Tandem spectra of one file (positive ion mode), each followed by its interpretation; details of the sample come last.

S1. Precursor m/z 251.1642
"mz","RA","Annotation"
"251.164","100","C15H23O3+ (precursor)"
"175.112","21","C12H15O+ loss of C3H8O2"
"205.159","20","C14H21O+ loss of CH2O2"
"147.117","18","C11H15+"
"233.154","15","C15H21O2+ loss of H2O"
"215.143","10","C15H19O+ loss of 2 H2O"
"191.107","10","C12H15O2+ loss of C3H8O"
"145.101","9","C11H13+"
"157.102","8","C12H13+ loss of C3H10O3"
"197.133","8","C15H17+ loss of 3 H2O"
"187.148","8","C14H19+ loss of CH2O2 + H2O"
"163.112","5","C11H15O+ loss of C4H8O2"
"233.118","5",""
"173.096","5","C12H13O+ loss of C3H10O2"
"205.123","4",""
"191.143","4","C13H19O+ loss of C2H4O2"
"149.097","4","C10H13O+"
"173.133","4","C13H17+ loss of C2H6O3"
"203.107","4",""
"123.080","4","C8H11O+"
"119.086","3","C9H11+"
"131.086","3","C10H11+"
Level 3: related to the [M+H]+ ion of Damsin, C=C1C(=O)OC2C1CCC(C)C1CCC(=O)C12C, with +H2 (+2.0157 Da). 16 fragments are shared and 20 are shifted. That gives C15H22O3 ([M+H]+). Likely change: two more hydrogens (a reduced form). Treat the relationship as a lead only. Elutes at 8.3 min.

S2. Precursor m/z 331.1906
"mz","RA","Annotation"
"331.191","100","C20H27O4+ (precursor)"
"149.096","36","C10H13O+"
"135.081","26","C9H11O+"
"313.180","20","C20H25O3+ loss of H2O"
"263.128","16","C15H19O4+ loss of C5H8"
"107.086","15","C8H11+"
"271.170","13","C18H23O2+ loss of C2H4O2"
"163.075","11","C10H11O2+"
"177.091","10","C11H13O2+"
"121.065","10","C8H9O+"
"289.180","10","C18H25O3+ loss of C2H2O"
"187.112","10","C13H15O+"
"125.096","10","C8H13O+"
"93.070","9","C7H9+"
"119.086","9","C9H11+"
"161.096","9","C11H13O+"
"159.081","9","C11H11O+"
"157.102","9","C12H13+"
"185.096","9","C13H13O+"
"123.045","9","C7H7O2+"
"105.070","9","C8H9+"
"81.070","8","C6H9+"
Ion formula C20H27O4+; adduct and structure open. Elutes at 8.3 min.

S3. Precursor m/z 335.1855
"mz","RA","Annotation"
"335.185","100","C19H27O5+ (precursor)"
"303.159","89","C18H23O4+ loss of CH4O"
"317.175","40","C19H25O4+ loss of H2O"
"135.081","24","C9H11O+"
"257.153","21","C17H21O2+ loss of C2H6O3"
"107.086","20","C8H11+"
"149.096","19","C10H13O+"
"121.101","19","C9H13+"
"109.065","19","C7H9O+"
"95.086","18","C7H11+"
"145.102","18","C11H13+"
"159.117","17","C12H15+"
"123.081","17","C8H11O+"
"243.139","17","C16H19O2+ loss of C3H8O3"
"289.181","16","C18H25O3+ loss of CH2O2"
"163.075","16","C10H11O2+"
"285.149","16","C18H21O3+ loss of CH6O2"
"173.096","15","C12H13O+"
"157.101","15","C12H13+"
"299.164","15","C19H23O3+ loss of 2 H2O"
"191.107","15","C12H15O2+"
"151.075","15","C9H11O2+"
Ion formula C19H27O5+; adduct and structure open. Elutes at 8.3 min.

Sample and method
Source given for the study: Ocean Environmental Samples
Instrument: Q Exactive
Study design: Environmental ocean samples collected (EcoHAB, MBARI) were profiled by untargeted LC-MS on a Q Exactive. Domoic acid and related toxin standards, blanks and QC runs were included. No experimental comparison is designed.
Sample metadata: method: Q Exactive
Data set: 220420 EcoHABMBARI0421 EnvMetabOrbi
Accession: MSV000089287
